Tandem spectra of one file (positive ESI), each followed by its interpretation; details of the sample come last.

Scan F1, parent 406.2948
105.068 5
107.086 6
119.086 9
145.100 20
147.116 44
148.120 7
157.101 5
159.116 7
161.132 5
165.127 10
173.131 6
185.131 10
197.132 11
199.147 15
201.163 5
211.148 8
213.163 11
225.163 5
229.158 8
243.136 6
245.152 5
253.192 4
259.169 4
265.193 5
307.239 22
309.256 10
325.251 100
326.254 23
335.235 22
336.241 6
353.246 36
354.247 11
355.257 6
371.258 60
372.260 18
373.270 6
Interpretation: Ion C24H40NO4+, likely [M+NH4]+ of C24H36O4; structure open. Likely class: Steroids and steroid derivatives. Estimated probability 0.96. It comes off at 479 s.
Annotated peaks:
  119.086 C9H11+
  145.100 C11H13+
  147.116 C11H15+
  157.101 C12H13+
  159.116 C12H15+
  161.132 C12H17+
  165.127 C11H17O+
  173.131 C13H17+
  185.131 C14H17+
  197.132 C15H17+
  199.147 C15H19+
  201.163 C15H21+
  211.148 C16H19+
  213.163 C16H21+
  229.158 C16H21O+
  245.152 C16H21O2+
  259.169 C17H23O2+
  309.256 C23H33+ (CH7NO4 lost)
  325.251 C23H33O+ (CH7NO3 lost)
  335.235 C24H31O+ (H9NO3 lost)
  353.246 C24H33O2+ (2 H2O + NH3 lost)
Possible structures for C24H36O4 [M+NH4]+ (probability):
  0.45 3,12-Diketocholanic acid, CC(CCC(=O)O)C1CCC2C3CCC4CC(=O)CCC4(C)C3CC(=O)C12C
  0.07 3,7-Diketocholanic acid, CC(CCC(=O)O)C1CCC2C3C(=O)CC4CC(=O)CCC4(C)C3CCC12C
  0.48 none of these

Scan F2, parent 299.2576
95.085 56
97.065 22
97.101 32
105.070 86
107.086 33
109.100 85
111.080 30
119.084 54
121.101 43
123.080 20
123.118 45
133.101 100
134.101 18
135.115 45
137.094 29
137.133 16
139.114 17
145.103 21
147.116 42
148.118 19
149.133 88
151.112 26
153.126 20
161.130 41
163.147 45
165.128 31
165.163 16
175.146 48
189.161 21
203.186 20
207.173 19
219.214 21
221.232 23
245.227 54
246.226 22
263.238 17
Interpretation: Ion formula C18H35O3+; adduct and structure open. Estimated probability 0.98. It comes off at 580 s.
Annotated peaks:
  95.085 C7H11+
  97.065 C6H9O+
  97.101 C7H13+
  105.070 C8H9+
  107.086 C8H11+
  109.100 C8H13+
  111.080 C7H11O+
  119.084 C9H11+
  121.101 C9H13+
  123.080 C8H11O+
  133.101 C10H13+
  137.133 C10H17+
  147.116 C11H15+
  149.133 C11H17+
  151.112 C10H15O+
  153.126 C10H17O+
  163.147 C12H19+
  165.163 C12H21+

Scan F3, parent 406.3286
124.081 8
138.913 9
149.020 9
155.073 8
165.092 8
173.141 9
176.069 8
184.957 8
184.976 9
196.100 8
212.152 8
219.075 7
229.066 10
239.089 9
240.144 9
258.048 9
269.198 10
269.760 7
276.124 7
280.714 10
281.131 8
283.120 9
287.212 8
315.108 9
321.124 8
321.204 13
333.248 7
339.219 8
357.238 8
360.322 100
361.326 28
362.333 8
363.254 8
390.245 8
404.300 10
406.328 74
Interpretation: Ion formula C23H45NNaO3+; adduct and structure open. Another ion of the same compound would help confirm this. Estimated probability 0.95. It comes off at 753 s.
Annotated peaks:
  360.322 C22H43NNaO+ (CH2O2 lost)
  406.328 precursor

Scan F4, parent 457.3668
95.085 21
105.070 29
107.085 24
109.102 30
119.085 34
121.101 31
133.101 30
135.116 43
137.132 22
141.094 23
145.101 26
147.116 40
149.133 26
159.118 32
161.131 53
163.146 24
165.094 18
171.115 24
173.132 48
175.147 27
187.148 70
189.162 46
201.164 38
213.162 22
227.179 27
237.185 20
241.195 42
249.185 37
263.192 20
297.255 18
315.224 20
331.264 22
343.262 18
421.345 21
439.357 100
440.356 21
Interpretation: Ion formula C30H49O3+; adduct and structure open. Likely class: Steroids and steroid derivatives. Estimated probability 1.00. It comes off at 607 s.
Annotated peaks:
  95.085 C7H11+
  107.085 C8H11+
  119.085 C9H11+
  121.101 C9H13+
  133.101 C10H13+
  135.116 C10H15+
  137.132 C10H17+
  145.101 C11H13+
  147.116 C11H15+
  161.131 C12H17+
  173.132 C13H17+
  175.147 C13H19+
  189.162 C14H21+
  201.164 C15H21+
  227.179 C17H23+
  237.185 C15H25O2+
  249.185 C16H25O2+
  297.255 C22H33+
  343.262 C23H35O2+
  421.345 C30H45O+ (2 H2O lost)
  439.357 C30H47O2+ (H2O lost)

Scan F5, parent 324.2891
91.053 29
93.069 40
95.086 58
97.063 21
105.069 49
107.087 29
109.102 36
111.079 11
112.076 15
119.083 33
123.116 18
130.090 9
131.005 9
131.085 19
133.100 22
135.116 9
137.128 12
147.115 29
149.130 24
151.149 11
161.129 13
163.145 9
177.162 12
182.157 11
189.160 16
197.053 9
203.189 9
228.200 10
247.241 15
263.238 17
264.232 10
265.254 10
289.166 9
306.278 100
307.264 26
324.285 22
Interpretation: Ion formula C20H38NO2+; adduct and structure open. Estimated probability 1.00. It comes off at 614 s.
Annotated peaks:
  91.053 C7H7+
  93.069 C7H9+
  95.086 C7H11+
  105.069 C8H9+
  109.102 C8H13+
  112.076 C6H10NO+
  123.116 C9H15+
  131.085 C10H11+
  133.100 C10H13+
  135.116 C10H15+
  147.115 C11H15+
  177.162 C13H21+
  247.241 C18H31+ (C2H7NO2 lost)
  306.278 C20H36NO+ (H2O lost)
  324.285 precursor

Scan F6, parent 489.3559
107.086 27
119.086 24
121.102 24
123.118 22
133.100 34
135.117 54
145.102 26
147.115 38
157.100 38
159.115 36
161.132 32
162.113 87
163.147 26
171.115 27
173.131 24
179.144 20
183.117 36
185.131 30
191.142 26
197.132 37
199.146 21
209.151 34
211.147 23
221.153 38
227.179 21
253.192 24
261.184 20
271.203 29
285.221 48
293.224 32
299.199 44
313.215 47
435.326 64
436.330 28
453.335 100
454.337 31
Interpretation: Ion formula C30H49O5+; adduct and structure open. Estimated probability 1.00. It comes off at 484 s.
Annotated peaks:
  107.086 C8H11+
  133.100 C10H13+
  135.117 C10H15+
  147.115 C11H15+
  157.100 C12H13+
  159.115 C12H15+
  161.132 C12H17+
  163.147 C12H19+
  171.115 C13H15+
  173.131 C13H17+
  185.131 C14H17+
  191.142 C13H19O+
  197.132 C15H17+
  199.146 C15H19+
  211.147 C16H19+
  221.153 C14H21O2+
  227.179 C17H23+
  261.184 C17H25O2+
  271.203 C19H27O+
  299.199 C20H27O2+
  313.215 C21H29O2+
  453.335 C30H45O3+ (2 H2O lost)

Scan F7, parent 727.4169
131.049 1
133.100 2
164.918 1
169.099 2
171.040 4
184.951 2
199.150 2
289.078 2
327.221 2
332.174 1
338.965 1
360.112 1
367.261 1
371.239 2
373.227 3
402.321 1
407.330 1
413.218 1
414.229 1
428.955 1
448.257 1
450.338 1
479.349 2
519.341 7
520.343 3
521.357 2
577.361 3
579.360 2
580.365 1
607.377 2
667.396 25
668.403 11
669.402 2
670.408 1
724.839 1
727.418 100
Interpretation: Ion formula C43H60NaO8+; adduct and structure open. Estimated probability 0.92. It comes off at 710 s.
Annotated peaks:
  131.049 C9H7O+
  133.100 C10H13+
  171.040 C9H8NaO2+
  367.261 C25H35O2+
  371.239 C18H36NaO6+
  407.330 C29H43O+
  519.341 C32H48NaO4+
  521.357 C32H50NaO4+
  577.361 C38H50NaO3+
  579.360 C34H52NaO6+
  607.377 C41H51O4+
  727.418 precursor
Possible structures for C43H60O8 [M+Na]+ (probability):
  0.09 CC(=O)OC1CC2C(C)(C)C(OC(=O)C=Cc3ccccc3)CCC2(C)C2CCC34CC3(CCC4C3COC(C(C)(C)OC(C)=O)C(O)C3)C12C (in silico)
  0.07 CC(=O)OC1CC(C2CCC34CC23CCC2C3(C)CCC(OC(=O)C=Cc5ccccc5)C(C)(C)C3CC(OC(C)=O)C24C)COC1C(C)(C)O
  0.84 none of these

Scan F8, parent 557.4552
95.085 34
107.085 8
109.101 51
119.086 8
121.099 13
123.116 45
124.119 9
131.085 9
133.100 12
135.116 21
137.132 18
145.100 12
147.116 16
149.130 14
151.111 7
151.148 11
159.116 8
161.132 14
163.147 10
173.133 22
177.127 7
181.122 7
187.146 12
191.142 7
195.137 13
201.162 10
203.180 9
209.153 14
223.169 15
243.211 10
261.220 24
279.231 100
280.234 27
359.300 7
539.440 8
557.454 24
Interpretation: Ion formula C36H61O4+; adduct and structure open. Likely class: Fatty Acyls. Estimated probability 1.00. It comes off at 669 s.
Annotated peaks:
  95.085 C7H11+
  107.085 C8H11+
  109.101 C8H13+
  119.086 C9H11+
  123.116 C9H15+
  131.085 C10H11+
  133.100 C10H13+
  135.116 C10H15+
  137.132 C10H17+
  145.100 C11H13+
  147.116 C11H15+
  151.111 C10H15O+
  159.116 C12H15+
  161.132 C12H17+
  163.147 C12H19+
  177.127 C12H17O+
  181.122 C11H17O2+
  191.142 C13H19O+
  195.137 C12H19O2+
  209.153 C13H21O2+
  223.169 C14H23O2+
  261.220 C18H29O+
  279.231 C18H31O2+
  557.454 precursor

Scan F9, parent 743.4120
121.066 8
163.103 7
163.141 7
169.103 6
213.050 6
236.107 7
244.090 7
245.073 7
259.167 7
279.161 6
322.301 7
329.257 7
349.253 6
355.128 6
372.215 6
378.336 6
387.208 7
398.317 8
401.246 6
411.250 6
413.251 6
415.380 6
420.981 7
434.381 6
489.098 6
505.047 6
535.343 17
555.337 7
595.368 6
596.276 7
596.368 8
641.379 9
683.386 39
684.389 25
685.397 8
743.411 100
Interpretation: No annotation. It comes off at 688 s.

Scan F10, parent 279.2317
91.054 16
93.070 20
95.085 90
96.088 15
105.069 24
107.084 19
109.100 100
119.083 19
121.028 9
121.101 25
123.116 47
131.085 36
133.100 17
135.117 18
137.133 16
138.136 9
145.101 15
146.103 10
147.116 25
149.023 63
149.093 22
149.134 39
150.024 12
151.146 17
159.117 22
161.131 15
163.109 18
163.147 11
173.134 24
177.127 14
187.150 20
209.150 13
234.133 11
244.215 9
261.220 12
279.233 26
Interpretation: Ion formula C18H31O2+; adduct and structure open. Estimated probability 1.00. It comes off at 665 s.
Annotated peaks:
  91.054 C7H7+
  93.070 C7H9+
  95.085 C7H11+
  105.069 C8H9+
  109.100 C8H13+
  121.101 C9H13+
  123.116 C9H15+
  131.085 C10H11+
  133.100 C10H13+
  135.117 C10H15+
  137.133 C10H17+
  145.101 C11H13+
  147.116 C11H15+
  151.146 C11H19+
  161.131 C12H17+
  163.147 C12H19+
  177.127 C12H17O+
  261.220 C18H29O+ (H2O lost)
  279.233 precursor

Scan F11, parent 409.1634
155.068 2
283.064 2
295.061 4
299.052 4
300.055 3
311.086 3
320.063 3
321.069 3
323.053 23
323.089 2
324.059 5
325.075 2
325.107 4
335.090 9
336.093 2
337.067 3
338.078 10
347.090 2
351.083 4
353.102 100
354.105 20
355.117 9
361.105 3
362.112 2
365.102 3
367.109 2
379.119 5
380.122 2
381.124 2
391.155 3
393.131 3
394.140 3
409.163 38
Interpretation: Ion C24H25O6+, likely [M+H]+ of C24H24O6; structure open. Likely class: Benzopyrans. Estimated probability 0.97. It comes off at 706 s.
Annotated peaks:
  323.053 C18H11O6+ (C6H14 lost)
  325.107 C19H17O5+ (C5H8O lost)
  335.090 C20H15O5+ (C4H10O lost)
  353.102 C20H17O6+ (C4H8 lost)
  355.117 C20H19O6+ (C4H6 lost)
  409.163 precursor
Possible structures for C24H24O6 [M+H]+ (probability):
  0.40 9-Hydroxycalabaxanthone, COc1c(O)cc2oc3cc4c(c(O)c3c(=O)c2c1CC=C(C)C)C=CC(C)(C)O4
  0.07 COc1cc(O)c2c(=O)c3c4c(c(O)cc3oc2c1CC=C(C)C)OC(C)(C)C=C4
  0.04 Garcimangosone B, COc1cc2oc3cc4c(c(O)c3c(=O)c2c2c1OC(C)(C)CC2)C=CC(C)(C)O4
  0.49 none of these

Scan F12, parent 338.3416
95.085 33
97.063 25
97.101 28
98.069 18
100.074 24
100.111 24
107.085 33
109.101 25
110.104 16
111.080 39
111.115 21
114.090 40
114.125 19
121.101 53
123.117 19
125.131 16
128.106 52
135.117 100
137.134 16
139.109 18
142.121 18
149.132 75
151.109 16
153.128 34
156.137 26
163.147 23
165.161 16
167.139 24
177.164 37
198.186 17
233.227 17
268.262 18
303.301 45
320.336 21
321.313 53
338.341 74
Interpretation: Ion C22H44NO+, likely [M+H]+ of C22H43NO; structure open. Estimated probability 1.00. It comes off at 806 s.
Annotated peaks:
  95.085 C7H11+
  97.101 C7H13+
  100.111 C6H14N+
  107.085 C8H11+
  109.101 C8H13+
  111.080 C7H11O+
  111.115 C8H15+
  114.090 C6H12NO+
  121.101 C9H13+
  123.117 C9H15+
  125.131 C9H17+
  128.106 C7H14NO+
  135.117 C10H15+
  142.121 C8H16NO+
  149.132 C11H17+
  156.137 C9H18NO+
  163.147 C12H19+
  268.262 C17H34NO+ (C5H10 lost)
  321.313 C22H41O+ (NH3 lost)
  338.341 precursor

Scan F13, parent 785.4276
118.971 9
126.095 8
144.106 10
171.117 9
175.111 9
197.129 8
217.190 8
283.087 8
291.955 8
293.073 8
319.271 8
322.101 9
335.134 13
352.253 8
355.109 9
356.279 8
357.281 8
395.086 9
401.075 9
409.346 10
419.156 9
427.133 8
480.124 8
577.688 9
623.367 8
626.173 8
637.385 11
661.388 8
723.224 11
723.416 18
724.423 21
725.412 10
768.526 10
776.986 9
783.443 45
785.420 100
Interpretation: Unknown. It comes off at 720 s.

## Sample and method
The study covers: Homo sapiens, Rattus norvegicus
Instrument: maXis
Preparation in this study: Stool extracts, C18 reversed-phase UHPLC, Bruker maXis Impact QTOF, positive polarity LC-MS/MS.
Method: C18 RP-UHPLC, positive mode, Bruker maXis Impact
Material: stool
Project: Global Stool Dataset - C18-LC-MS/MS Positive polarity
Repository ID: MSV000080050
